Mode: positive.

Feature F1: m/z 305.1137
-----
mz 70.066 intens 25 = C4H8N+;
mz 72.081 intens 7 = C4H10N+;
mz 81.034 intens 10 = C5H5O+;
mz 84.081 intens 15 = C5H10N+;
mz 86.097 intens 17 = C5H12N+;
mz 96.045 intens 9 = C5H6NO+;
mz 108.081 intens 14 = C7H10N+;
mz 112.076 intens 26 = C6H10NO+;
mz 114.055 intens 9 = C5H8NO2+;
mz 116.071 intens 15 = C5H10NO2+;
mz 120.081 intens 7 = C8H10N+;
mz 132.045 intens 7 = C8H6NO+;
mz 146.060 intens 13 = C9H8NO+;
mz 152.071 intens 23 = C8H10NO2+;
mz 161.108 intens 7 = C10H13N2+;
mz 163.123 intens 20;
mz 210.150 intens 6;
mz 228.160 intens 15;
mz 246.170 intens 14;
mz 287.103 intens 88 = C15H15N2O4+ loss of H2O;
mz 288.105 intens 11;
mz 305.113 intens 100 = C15H17N2O5+ precursor
-----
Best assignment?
Ion C15H17N2O5+, likely [M+H]+ of C15H16N2O5; structure open. Retention 2.2 min.

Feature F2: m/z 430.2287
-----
mz 70.065 intens 25;
mz 72.081 intens 37;
mz 81.034 intens 14 = C5H5O+;
mz 84.081 intens 15;
mz 86.097 intens 60;
mz 95.049 intens 16 = C6H7O+;
mz 99.044 intens 24 = C5H7O2+;
mz 109.029 intens 11 = C6H5O2+;
mz 111.044 intens 11 = C6H7O2+;
mz 116.071 intens 8;
mz 125.060 intens 9 = C7H9O2+;
mz 127.076 intens 10 = C7H11O2+;
mz 129.103 intens 11;
mz 141.055 intens 17 = C7H9O3+;
mz 143.118 intens 19;
mz 155.071 intens 100 = C8H11O3+;
mz 156.073 intens 7;
mz 171.113 intens 13;
mz 173.081 intens 20 = C8H13O4+;
mz 201.124 intens 7;
mz 215.139 intens 12;
mz 229.119 intens 12
-----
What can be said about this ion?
The ion is C17H36NO11+. Likely class: Organooxygen compounds. Retention 2.2 min.

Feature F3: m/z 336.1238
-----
mz 70.065 intens 28 = C4H8N+;
mz 72.081 intens 14 = C4H10N+;
mz 84.081 intens 20 = C5H10N+;
mz 86.097 intens 41;
mz 107.049 intens 100 = C7H7O+;
mz 108.045 intens 24 = C6H6NO+;
mz 108.053 intens 7;
mz 120.081 intens 16 = C8H10N+;
mz 121.065 intens 29 = C8H9O+;
mz 129.103 intens 15;
mz 144.102 intens 23;
mz 201.124 intens 11;
mz 212.071 intens 30 = C13H10NO2+;
mz 213.055 intens 7 = C13H9O3+;
mz 224.071 intens 12 = C14H10NO2+;
mz 225.055 intens 9 = C14H9O3+;
mz 228.066 intens 61 = C13H10NO3+;
mz 229.074 intens 68 = C13H11NO3+•;
mz 230.082 intens 50 = C13H12NO3+;
mz 231.085 intens 9;
mz 242.081 intens 14 = C14H12NO3+ loss of C6H6O;
mz 336.124 intens 34 = C20H18NO4+ precursor
-----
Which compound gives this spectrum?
Ion formula probably C20H18NO4+. Retention 2.3 min.

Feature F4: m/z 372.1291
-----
mz 59.050 intens 29 = C3H7O+;
mz 70.066 intens 34 = C4H8N+;
mz 72.081 intens 68 = C4H10N+;
mz 84.081 intens 37 = C5H10N+;
mz 86.097 intens 60 = C5H12N+;
mz 87.044 intens 100 = C4H7O2+;
mz 116.071 intens 25 = C5H10NO2+;
mz 129.103 intens 64;
mz 134.061 intens 43 = C8H8NO+;
mz 154.050 intens 30 = C7H8NO3+;
mz 160.040 intens 30 = C9H6NO2+;
mz 164.034 intens 20 = C8H6NO3+;
mz 178.050 intens 94 = C9H8NO3+;
mz 232.061 intens 27;
mz 236.056 intens 39 = C11H10NO5+;
mz 250.071 intens 28 = C12H12NO5+;
mz 254.103 intens 27 = C12H16NO5+;
mz 276.086 intens 16 = C14H14NO5+ loss of C2H8O4;
mz 280.082 intens 34 = C13H14NO6+ loss of C3H8O3;
mz 294.097 intens 23 = C14H16NO6+ loss of C2H6O3;
mz 354.118 intens 36 = C16H20NO8+ loss of H2O;
mz 372.127 intens 31 = C16H22NO9+ precursor
-----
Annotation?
Ion C16H22NO9+, likely [M+H]+ of C16H21NO9; structure open. Retention 2.2 min.

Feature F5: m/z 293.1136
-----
mz 70.066 intens 3 = C4H8N+;
mz 84.081 intens 3 = C5H10N+;
mz 86.097 intens 10 = C5H12N+;
mz 120.081 intens 4 = C8H10N+;
mz 128.071 intens 3 = C6H10NO2+;
mz 130.087 intens 3 = C6H12NO2+;
mz 136.076 intens 18 = C8H10NO+;
mz 148.112 intens 4 = C10H14N+;
mz 189.103 intens 2 = C11H13N2O+;
mz 222.044 intens 8;
mz 231.113 intens 4 = C13H15N2O2+ loss of CH2O3;
mz 240.055 intens 6;
mz 258.076 intens 31 = C14H12NO4+ loss of H2O + NH3;
mz 259.080 intens 5;
mz 266.034 intens 2;
mz 270.055 intens 3;
mz 275.103 intens 39 = C14H15N2O4+ loss of H2O;
mz 276.087 intens 43 = C14H14NO5+ loss of NH3;
mz 276.106 intens 7;
mz 277.091 intens 6;
mz 284.044 intens 7;
mz 293.113 intens 100 = C14H17N2O5+ precursor
-----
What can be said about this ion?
The ion is C14H17N2O5+. Retention 2.5 min.

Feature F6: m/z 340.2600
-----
mz 69.070 intens 5 = C5H9+;
mz 70.065 intens 9 = C4H8N+;
mz 84.081 intens 7 = C5H10N+;
mz 86.097 intens 24 = C5H12N+;
mz 96.081 intens 26 = C6H10N+;
mz 113.108 intens 14 = C6H13N2+;
mz 114.092 intens 25 = C6H12NO+;
mz 116.071 intens 19 = C5H10NO2+;
mz 120.081 intens 4;
mz 192.103 intens 3;
mz 199.181 intens 9 = C11H23N2O+;
mz 209.165 intens 56 = C12H21N2O+;
mz 210.169 intens 6;
mz 226.191 intens 6 = C12H24N3O+;
mz 227.176 intens 27 = C12H23N2O2+;
mz 228.179 intens 3;
mz 239.139 intens 3;
mz 299.056 intens 3;
mz 322.249 intens 100 = C18H32N3O2+ loss of H2O;
mz 323.197 intens 7;
mz 323.253 intens 21;
mz 340.260 intens 95 = C18H34N3O3+ precursor
-----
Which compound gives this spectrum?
Ion formula probably C18H34N3O3+. Retention 2.4 min.
Candidates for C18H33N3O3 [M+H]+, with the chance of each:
0.38 O=C1CCCCCNC(=O)CCCCCNC(=O)CCCCCN1
0.62 none of these

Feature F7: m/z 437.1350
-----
mz 70.066 intens 7 = C4H8N+;
mz 72.081 intens 5 = C4H10N+;
mz 84.081 intens 5 = C5H10N+;
mz 86.097 intens 8 = C5H12N+;
mz 110.072 intens 2;
mz 116.071 intens 2;
mz 120.081 intens 5 = C8H10N+;
mz 129.103 intens 3;
mz 136.076 intens 3;
mz 223.071 intens 4;
mz 229.074 intens 3;
mz 242.081 intens 13 = C14H12NO3+;
mz 243.085 intens 2;
mz 257.105 intens 3;
mz 266.081 intens 55 = C16H12NO3+;
mz 267.087 intens 11;
mz 270.077 intens 3;
mz 284.092 intens 100 = C16H14NO4+;
mz 285.099 intens 56 = C16H15NO4+•;
mz 286.103 intens 8;
mz 419.124 intens 5 = C23H19N2O6+ loss of H2O;
mz 437.135 intens 29 = C23H21N2O7+ precursor
-----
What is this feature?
Ion C23H21N2O7+, likely [M+H]+ of C23H20N2O7; structure open. Likely class: Benzene and substituted derivatives. Retention 2.2 min.

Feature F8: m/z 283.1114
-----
mz 82.065 intens 1;
mz 87.026 intens 13 = C4H7S+;
mz 103.058 intens 7 = C5H11S+;
mz 108.045 intens 2;
mz 130.069 intens 1;
mz 136.040 intens 9 = C7H6NO2+;
mz 136.076 intens 2 = C8H10NO+;
mz 154.050 intens 6 = C7H8NO3+;
mz 175.087 intens 1;
mz 192.066 intens 1;
mz 200.071 intens 7 = C12H10NO2+ loss of CH9NOS;
mz 217.097 intens 5 = C12H13N2O2+ loss of CH6OS;
mz 218.081 intens 11 = C12H12NO3+ loss of CH7NS;
mz 219.085 intens 1;
mz 235.108 intens 3 = C12H15N2O3+ loss of CH4S;
mz 248.074 intens 13 = C13H14NO2S+ loss of H2O + NH3;
mz 249.078 intens 2;
mz 265.101 intens 50 = C13H17N2O2S+ loss of H2O;
mz 266.085 intens 15 = C13H16NO3S+ loss of NH3;
mz 266.104 intens 7;
mz 267.086 intens 2;
mz 283.111 intens 100 = C13H19N2O3S+ precursor
-----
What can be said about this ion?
Ion C13H19N2O3S+, likely [M+H]+ of C13H18N2O3S; structure open. Likely class: Benzene and substituted derivatives. Retention 2.5 min.

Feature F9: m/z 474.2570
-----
mz 70.065 intens 18 = C4H8N+;
mz 72.081 intens 27 = C4H10N+;
mz 84.045 intens 10 = C4H6NO+;
mz 84.081 intens 12 = C5H10N+;
mz 85.029 intens 12 = C4H5O2+;
mz 86.097 intens 100 = C5H12N+;
mz 87.055 intens 14 = C3H7N2O+;
mz 99.044 intens 13 = C5H7O2+;
mz 102.055 intens 23 = C4H8NO2+;
mz 125.060 intens 16 = C7H9O2+;
mz 129.103 intens 13 = C6H13N2O+;
mz 141.055 intens 9 = C7H9O3+;
mz 143.071 intens 16 = C7H11O3+;
mz 155.070 intens 20 = C8H11O3+;
mz 181.061 intens 9 = C8H9N2O3+;
mz 199.072 intens 13 = C8H11N2O4+;
mz 201.124 intens 9 = C9H17N2O3+;
mz 216.098 intens 26 = C8H14N3O4+;
mz 226.082 intens 16 = C9H12N3O4+;
mz 231.170 intens 16 = C11H23N2O3+;
mz 244.093 intens 47 = C9H14N3O5+;
mz 357.177 intens 16 = C15H25N4O6+
-----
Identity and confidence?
Ion C20H36N5O8+, likely [M+H]+ of C20H35N5O8; structure open. Likely class: Polypeptides. Retention 2.2 min.
Candidates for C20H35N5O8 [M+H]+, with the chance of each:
0.10 CC(C)CC(NC(=O)C(CCC(=O)O)NC(=O)C(N)CC(N)=O)C(=O)NC(C(=O)O)C(C)C (in silico)
0.03 CCC(C)C(NC(=O)C(CCC(=O)O)NC(=O)C(N)CC(N)=O)C(=O)NC(C(=O)O)C(C)C (in silico)
0.87 none of these

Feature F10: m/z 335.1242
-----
mz 70.066 intens 6 = C4H8N+;
mz 72.081 intens 2 = C4H10N+;
mz 84.081 intens 3 = C5H10N+;
mz 86.097 intens 11 = C5H12N+;
mz 120.081 intens 3 = C8H10N+;
mz 129.103 intens 2 = C6H13N2O+;
mz 136.040 intens 5 = C7H6NO2+;
mz 136.076 intens 3 = C8H10NO+;
mz 150.059 intens 2;
mz 157.134 intens 2;
mz 164.071 intens 8 = C9H10NO2+;
mz 182.082 intens 6 = C9H12NO3+;
mz 188.071 intens 2 = C11H10NO2+;
mz 234.124 intens 3;
mz 299.103 intens 6 = C16H15N2O4+ loss of 2 H2O;
mz 300.087 intens 5 = C16H14NO5+ loss of H2O + NH3;
mz 300.106 intens 2;
mz 317.113 intens 39 = C16H17N2O5+ loss of H2O;
mz 318.097 intens 18 = C16H16NO6+ loss of NH3;
mz 318.117 intens 6;
mz 319.102 intens 4;
mz 335.124 intens 100 = C16H19N2O6+ precursor
-----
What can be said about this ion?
The ion is C16H19N2O6+. Retention 2.1 min.

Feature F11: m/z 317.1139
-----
mz 70.066 intens 5 = C4H8N+;
mz 72.081 intens 7 = C4H10N+;
mz 84.081 intens 5 = C5H10N+;
mz 86.097 intens 18;
mz 91.054 intens 5 = C7H7+;
mz 107.049 intens 3;
mz 116.071 intens 2;
mz 119.050 intens 6 = C8H7O+;
mz 120.081 intens 2;
mz 129.102 intens 4;
mz 132.102 intens 2;
mz 136.076 intens 100 = C8H10NO+;
mz 137.079 intens 9;
mz 159.113 intens 7;
mz 173.129 intens 7;
mz 187.108 intens 3;
mz 195.092 intens 6 = C13H11N2+;
mz 201.124 intens 4;
mz 224.094 intens 2;
mz 299.103 intens 14 = C16H15N2O4+ loss of H2O;
mz 300.087 intens 3;
mz 317.113 intens 10 = C16H17N2O5+ precursor
-----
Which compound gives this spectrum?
The ion is C16H17N2O5+. Likely class: Carboxylic acids and derivatives. Retention 2.2 min.

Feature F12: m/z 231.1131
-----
mz 72.081 intens 7 = C4H10N+;
mz 84.081 intens 5 = C5H10N+;
mz 85.065 intens 6 = C5H9O+;
mz 86.097 intens 25;
mz 102.091 intens 7;
mz 130.066 intens 3;
mz 148.097 intens 10;
mz 158.097 intens 14 = C11H12N+ loss of C2H3NO2;
mz 159.092 intens 6 = C10H11N2+ loss of C3H4O2;
mz 162.092 intens 17 = C10H12NO+ loss of C3H3NO;
mz 168.081 intens 3;
mz 172.076 intens 5 = C11H10NO+ loss of C2H5NO;
mz 186.092 intens 3;
mz 186.149 intens 5;
mz 188.071 intens 4 = C11H10NO2+ loss of C2H5N;
mz 188.095 intens 4;
mz 189.103 intens 100 = C11H13N2O+ loss of C2H2O;
mz 190.087 intens 4;
mz 190.106 intens 11;
mz 202.087 intens 7 = C12H12NO2+ loss of CH3N;
mz 214.087 intens 21 = C13H12NO2+ loss of NH3;
mz 231.113 intens 32 = C13H15N2O2+ precursor
-----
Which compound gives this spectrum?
Ion C13H15N2O2+, likely [M+H]+ of C13H14N2O2; structure open. Retention 2.4 min.
Candidates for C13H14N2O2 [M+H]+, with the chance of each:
0.08 N-[2-(1H-indol-3-yl)ethyl]-2-oxopropanamide, CC(=O)C(=O)NCCc1c[nH]c2ccccc12
0.05 CC(=O)N(C=O)CCc1c[nH]c2ccccc12 (in silico)
0.04 COc1ccc2[nH]c3c(c2c1)CCN3C(C)=O
0.04 N-(1H-indol-3-ylmethyl)-N-methyl-2-oxopropanamide, CC(=O)C(=O)N(C)Cc1c[nH]c2ccccc12
0.79 none of these

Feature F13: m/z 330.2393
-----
mz 60.045 intens 5 = C2H6NO+;
mz 70.065 intens 2;
mz 72.081 intens 6 = C4H10N+;
mz 86.097 intens 29 = C5H12N+;
mz 87.055 intens 6 = C3H7N2O+;
mz 105.066 intens 2;
mz 128.107 intens 6 = C7H14NO+;
mz 132.102 intens 3;
mz 171.149 intens 3;
mz 173.129 intens 100 = C8H17N2O2+;
mz 201.124 intens 21 = C9H17N2O3+
-----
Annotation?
Ion C16H32N3O4+, likely [M+H]+ of C16H31N3O4; structure open. Retention 2.5 min.

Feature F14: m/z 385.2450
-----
mz 70.065 intens 100 = C4H8N+;
mz 72.081 intens 23 = C4H10N+;
mz 84.081 intens 7 = C5H10N+;
mz 86.097 intens 60 = C5H12N+;
mz 116.071 intens 7 = C5H10NO2+;
mz 120.081 intens 24 = C8H10N+;
mz 129.103 intens 19 = C6H13N2O+;
mz 136.076 intens 6 = C8H10NO+;
mz 143.118 intens 8 = C7H15N2O+;
mz 157.134 intens 7 = C8H17N2O+;
mz 177.103 intens 15 = C10H13N2O+;
mz 182.082 intens 8 = C9H12NO3+;
mz 185.129 intens 5 = C9H17N2O2+;
mz 203.139 intens 7 = C9H19N2O3+;
mz 207.113 intens 11 = C11H15N2O2+;
mz 208.117 intens 5;
mz 215.139 intens 54 = C10H19N2O3+;
mz 216.143 intens 5;
mz 229.155 intens 81 = C11H21N2O3+;
mz 230.159 intens 9;
mz 231.171 intens 4 = C11H23N2O3+;
mz 367.092 intens 5
-----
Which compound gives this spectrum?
Ion C18H33N4O5+, likely [M+H]+ of C18H32N4O5; structure open. Likely class: Polypeptides. Retention 2.5 min.

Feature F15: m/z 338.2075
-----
mz 70.065 intens 21 = C4H8N+;
mz 81.034 intens 10 = C5H5O+;
mz 84.081 intens 37 = C5H10N+;
mz 86.097 intens 20 = C5H12N+;
mz 98.097 intens 26 = C6H12N+;
mz 116.071 intens 8 = C5H10NO2+;
mz 120.081 intens 26 = C8H10N+;
mz 128.071 intens 32 = C6H10NO2+;
mz 130.087 intens 6 = C6H12NO2+;
mz 164.034 intens 6 = C8H6NO3+;
mz 166.050 intens 5 = C8H8NO3+;
mz 167.155 intens 100 = C10H19N2+;
mz 168.158 intens 9;
mz 192.113 intens 16 = C10H14N3O+;
mz 195.150 intens 53 = C11H19N2O+;
mz 196.153 intens 6;
mz 223.144 intens 58 = C12H19N2O2+;
mz 224.148 intens 7;
mz 225.121 intens 10;
mz 237.135 intens 7;
mz 241.155 intens 10 = C12H21N2O3+ loss of C5H7NO;
mz 338.207 intens 23 = C17H28N3O4+ precursor
-----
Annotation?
Ion C17H28N3O4+, likely [M+H]+ of C17H27N3O4; structure open. Retention 2.5 min.

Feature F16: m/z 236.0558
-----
mz 55.018 intens 2;
mz 59.050 intens 4;
mz 83.049 intens 3;
mz 86.097 intens 4;
mz 101.060 intens 5;
mz 103.039 intens 3;
mz 108.045 intens 4 = C6H6NO+;
mz 136.040 intens 8 = C7H6NO2+;
mz 162.055 intens 5 = C9H8NO2+ loss of C2H2O3;
mz 164.071 intens 2;
mz 175.076 intens 5;
mz 178.050 intens 13 = C9H8NO3+ loss of C2H2O2;
mz 190.051 intens 10 = C10H8NO3+ loss of CH2O2;
mz 190.087 intens 4;
mz 192.066 intens 13 = C10H10NO3+ loss of CO2;
mz 196.061 intens 15;
mz 202.050 intens 3;
mz 218.045 intens 100 = C11H8NO4+ loss of H2O;
mz 218.081 intens 5;
mz 219.049 intens 12;
mz 220.060 intens 6;
mz 236.056 intens 74 = C11H10NO5+ precursor
-----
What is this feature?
The ion is C11H10NO5+. Retention 2.2 min.

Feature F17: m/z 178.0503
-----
mz 73.029 intens 4 = C3H5O2+;
mz 80.050 intens 12 = C5H6N+ loss of C4H2O3;
mz 81.034 intens 6 = C5H5O+ loss of C4H3NO2;
mz 88.022 intens 6;
mz 94.065 intens 5 = C6H8N+ loss of C3O3;
mz 106.065 intens 4 = C7H8N+ loss of C2O3;
mz 108.045 intens 72 = C6H6NO+ loss of C3H2O2;
mz 109.048 intens 3;
mz 122.060 intens 6 = C7H8NO+ loss of C2O2;
mz 131.975 intens 6;
mz 133.065 intens 4;
mz 133.102 intens 3;
mz 134.061 intens 8 = C8H8NO+ loss of CO2;
mz 136.040 intens 77 = C7H6NO2+ loss of C2H2O;
mz 137.024 intens 4 = C7H5O3+ loss of C2H3N;
mz 137.043 intens 8;
mz 149.985 intens 4;
mz 150.055 intens 11 = C8H8NO2+ loss of CO;
mz 152.071 intens 10;
mz 154.050 intens 21;
mz 160.039 intens 5 = C9H6NO2+ loss of H2O;
mz 178.050 intens 100 = C9H8NO3+ precursor
-----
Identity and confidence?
The ion is C9H8NO3+. Likely class: Benzene and substituted derivatives. Retention 2.2 min.

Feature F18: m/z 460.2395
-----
mz 70.066 intens 24;
mz 72.081 intens 24;
mz 81.034 intens 13 = C5H5O+;
mz 84.081 intens 13;
mz 85.029 intens 22 = C4H5O2+;
mz 86.097 intens 100;
mz 97.029 intens 28 = C5H5O2+;
mz 99.044 intens 19 = C5H7O2+;
mz 109.029 intens 13 = C6H5O2+;
mz 125.060 intens 15 = C7H9O2+;
mz 127.039 intens 12 = C6H7O3+;
mz 129.103 intens 10;
mz 136.076 intens 10;
mz 141.055 intens 18 = C7H9O3+;
mz 143.071 intens 28 = C7H11O3+;
mz 155.071 intens 54 = C8H11O3+;
mz 157.134 intens 9;
mz 159.113 intens 41;
mz 185.129 intens 19;
mz 187.108 intens 41;
mz 201.124 intens 11;
mz 300.192 intens 11
-----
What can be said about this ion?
The ion is C18H38NO12+. Retention 2.1 min.

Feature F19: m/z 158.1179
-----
mz 55.055 intens 6 = C4H7+;
mz 55.935 intens 2;
mz 69.070 intens 16 = C5H9+ loss of C3H7NO2;
mz 72.081 intens 1;
mz 72.937 intens 2;
mz 84.081 intens 2;
mz 90.948 intens 2;
mz 95.086 intens 2 = C7H11+ loss of CH5NO2;
mz 97.008 intens 3;
mz 97.065 intens 45 = C6H9O+ loss of C2H7NO;
mz 97.101 intens 10 = C7H13+ loss of CH3NO2;
mz 98.068 intens 3;
mz 106.992 intens 5;
mz 112.112 intens 2;
mz 113.964 intens 11;
mz 125.003 intens 7;
mz 128.951 intens 3;
mz 131.975 intens 4;
mz 135.946 intens 2;
mz 140.107 intens 4 = C8H14NO+ loss of H2O;
mz 143.073 intens 3;
mz 158.118 intens 100 = C8H16NO2+ precursor
-----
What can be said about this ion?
The ion is C8H16NO2+. Retention 2.1 min.

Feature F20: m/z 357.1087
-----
mz 58.066 intens 19 = C3H8N+;
mz 70.066 intens 14 = C4H8N+;
mz 72.081 intens 38 = C4H10N+;
mz 84.081 intens 7 = C5H10N+;
mz 86.097 intens 32;
mz 116.071 intens 4;
mz 120.081 intens 3;
mz 129.103 intens 4;
mz 132.102 intens 3;
mz 141.103 intens 4;
mz 155.118 intens 5;
mz 183.114 intens 4;
mz 200.140 intens 25;
mz 226.994 intens 7;
mz 228.135 intens 5;
mz 280.110 intens 4;
mz 296.105 intens 4;
mz 321.087 intens 27 = C18H13N2O4+ loss of 2 H2O;
mz 322.091 intens 6;
mz 339.098 intens 100 = C18H15N2O5+ loss of H2O;
mz 340.101 intens 20;
mz 357.109 intens 35 = C18H17N2O6+ precursor
-----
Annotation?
Ion C18H17N2O6+, likely [M+H]+ of C18H16N2O6; structure open. Retention 2.4 min.

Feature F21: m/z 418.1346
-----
mz 60.045 intens 16 = C2H6NO+;
mz 70.065 intens 18 = C4H8N+;
mz 72.081 intens 47 = C4H10N+;
mz 84.081 intens 14 = C5H10N+;
mz 86.097 intens 81 = C5H12N+;
mz 106.065 intens 13 = C7H8N+;
mz 122.060 intens 15 = C7H8NO+;
mz 132.045 intens 13 = C8H6NO+;
mz 134.060 intens 41 = C8H8NO+;
mz 136.040 intens 17 = C7H6NO2+;
mz 150.055 intens 61 = C8H8NO2+;
mz 151.039 intens 18 = C8H7O3+;
mz 160.039 intens 17 = C9H6NO2+;
mz 178.050 intens 100 = C9H8NO3+;
mz 179.034 intens 39 = C9H7O4+;
mz 179.053 intens 12;
mz 182.045 intens 28 = C8H8NO4+;
mz 192.066 intens 13 = C10H10NO3+;
mz 196.061 intens 49 = C9H10NO4+;
mz 220.061 intens 30 = C11H10NO4+;
mz 238.071 intens 59 = C11H12NO5+;
mz 280.082 intens 14 = C13H14NO6+
-----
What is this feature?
The ion is C17H24NO11+. Retention 2.3 min.

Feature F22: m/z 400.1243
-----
mz 60.045 intens 13 = C2H6NO+;
mz 70.065 intens 32 = C4H8N+;
mz 72.081 intens 31 = C4H10N+;
mz 84.081 intens 11 = C5H10N+;
mz 86.097 intens 39 = C5H12N+;
mz 106.065 intens 12 = C7H8N+;
mz 122.060 intens 14 = C7H8NO+;
mz 132.045 intens 9 = C8H6NO+;
mz 134.060 intens 32 = C8H8NO+;
mz 136.040 intens 14 = C7H6NO2+;
mz 150.055 intens 54 = C8H8NO2+;
mz 151.039 intens 21 = C8H7O3+;
mz 160.039 intens 13 = C9H6NO2+;
mz 178.050 intens 100 = C9H8NO3+;
mz 179.034 intens 41 = C9H7O4+;
mz 179.054 intens 10;
mz 182.045 intens 34 = C8H8NO4+;
mz 192.066 intens 15 = C10H10NO3+;
mz 196.061 intens 46 = C9H10NO4+;
mz 220.061 intens 31 = C11H10NO4+;
mz 238.071 intens 63 = C11H12NO5+;
mz 280.082 intens 11 = C13H14NO6+
-----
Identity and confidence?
The ion is C17H22NO10+. Retention 2.3 min.

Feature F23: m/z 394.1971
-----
mz 70.065 intens 18 = C4H8N+;
mz 72.081 intens 100 = C4H10N+;
mz 84.045 intens 7 = C4H6NO+;
mz 84.081 intens 15 = C5H10N+;
mz 86.097 intens 97 = C5H12N+;
mz 102.055 intens 10 = C4H8NO2+;
mz 118.086 intens 10 = C5H12NO2+;
mz 120.081 intens 48 = C8H10N+;
mz 129.103 intens 7 = C6H13N2O+;
mz 136.076 intens 13 = C8H10NO+;
mz 155.071 intens 8 = C8H11O3+;
mz 166.087 intens 32 = C9H12NO2+;
mz 182.082 intens 9 = C9H12NO3+;
mz 183.113 intens 21 = C9H15N2O2+;
mz 185.165 intens 77 = C10H21N2O+;
mz 186.169 intens 9;
mz 201.124 intens 24 = C9H17N2O3+;
mz 211.108 intens 7 = C10H15N2O3+;
mz 213.160 intens 27 = C11H21N2O2+;
mz 231.113 intens 7 = C13H15N2O2+;
mz 237.124 intens 9 = C12H17N2O3+;
mz 258.077 intens 9
-----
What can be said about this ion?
Ion C19H28N3O6+, likely [M+H]+ of C19H27N3O6; structure open. Retention 2.4 min.
Candidates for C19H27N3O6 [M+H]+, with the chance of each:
0.47 Val-Glu-Phe, CC(C)C(N)C(=O)NC(CCC(=O)O)C(=O)NC(Cc1ccccc1)C(=O)O
0.18 Glu-Val-Phe, CC(C)C(NC(=O)C(N)CCC(=O)O)C(=O)NC(Cc1ccccc1)C(=O)O
0.35 none of these

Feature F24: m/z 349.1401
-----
mz 70.066 intens 23 = C4H8N+;
mz 72.081 intens 6 = C4H10N+;
mz 84.081 intens 9 = C5H10N+;
mz 86.097 intens 18 = C5H12N+;
mz 116.071 intens 6 = C5H10NO2+;
mz 120.081 intens 7 = C8H10N+;
mz 122.072 intens 5;
mz 129.103 intens 5 = C6H13N2O+;
mz 143.082 intens 13 = C6H11N2O2+;
mz 157.097 intens 9 = C7H13N2O2+;
mz 165.055 intens 6 = C9H9O3+;
mz 173.129 intens 18;
mz 182.082 intens 13 = C9H12NO3+;
mz 191.085 intens 6 = C15H11+;
mz 206.129 intens 9;
mz 299.103 intens 14 = C16H15N2O4+ loss of CH6O2;
mz 317.113 intens 21 = C16H17N2O5+ loss of CH4O;
mz 318.118 intens 5;
mz 330.119 intens 8;
mz 331.129 intens 42 = C17H19N2O5+ loss of H2O;
mz 332.132 intens 9;
mz 349.140 intens 100 = C17H21N2O6+ precursor
-----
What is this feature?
Ion C17H21N2O6+, likely [M+H]+ of C17H20N2O6; structure open. Retention 2.2 min.
Candidates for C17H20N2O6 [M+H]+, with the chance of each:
0.15 COC(=O)C1=C(C)NC(C)=C(C(=O)OC)C1c1cccc(N(O)O)c1
0.04 COC(=O)C1=C(C)NC(C)=C(C(=O)OC)C1c1ccccc1[NH+]([O-])O
0.81 none of these

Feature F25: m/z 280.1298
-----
mz 70.065 intens 4 = C4H8N+;
mz 72.081 intens 5 = C4H10N+;
mz 83.061 intens 14 = C4H7N2+;
mz 84.081 intens 5 = C5H10N+;
mz 86.097 intens 8 = C5H12N+;
mz 119.061 intens 6 = C7H7N2+;
mz 120.081 intens 3 = C8H10N+;
mz 129.103 intens 3 = C6H13N2O+;
mz 136.076 intens 43 = C8H10NO+;
mz 148.112 intens 5 = C10H14N+;
mz 149.071 intens 11 = C8H9N2O+;
mz 150.055 intens 11 = C8H8NO2+;
mz 152.071 intens 8 = C8H10NO2+;
mz 154.087 intens 9 = C8H12NO2+;
mz 165.066 intens 49 = C8H9N2O2+;
mz 166.068 intens 3;
mz 167.082 intens 5 = C8H11N2O2+;
mz 208.029 intens 3;
mz 236.140 intens 24 = C12H18N3O2+ loss of CO2;
mz 237.143 intens 3;
mz 264.087 intens 3;
mz 280.130 intens 100 = C13H18N3O4+ precursor
-----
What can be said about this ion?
Formula C13H17N3O4 ([M+H]+), rings plus double bonds: 7. No structure assigned. Retention 2.2 min.

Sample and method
Sample origin: Homo sapiens
Instrument: Q Exactive
Preparation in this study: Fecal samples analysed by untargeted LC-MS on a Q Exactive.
Material: feces
Clinical group: inflammatory bowel disease
Project: IBD Stool Samples Metabolomics
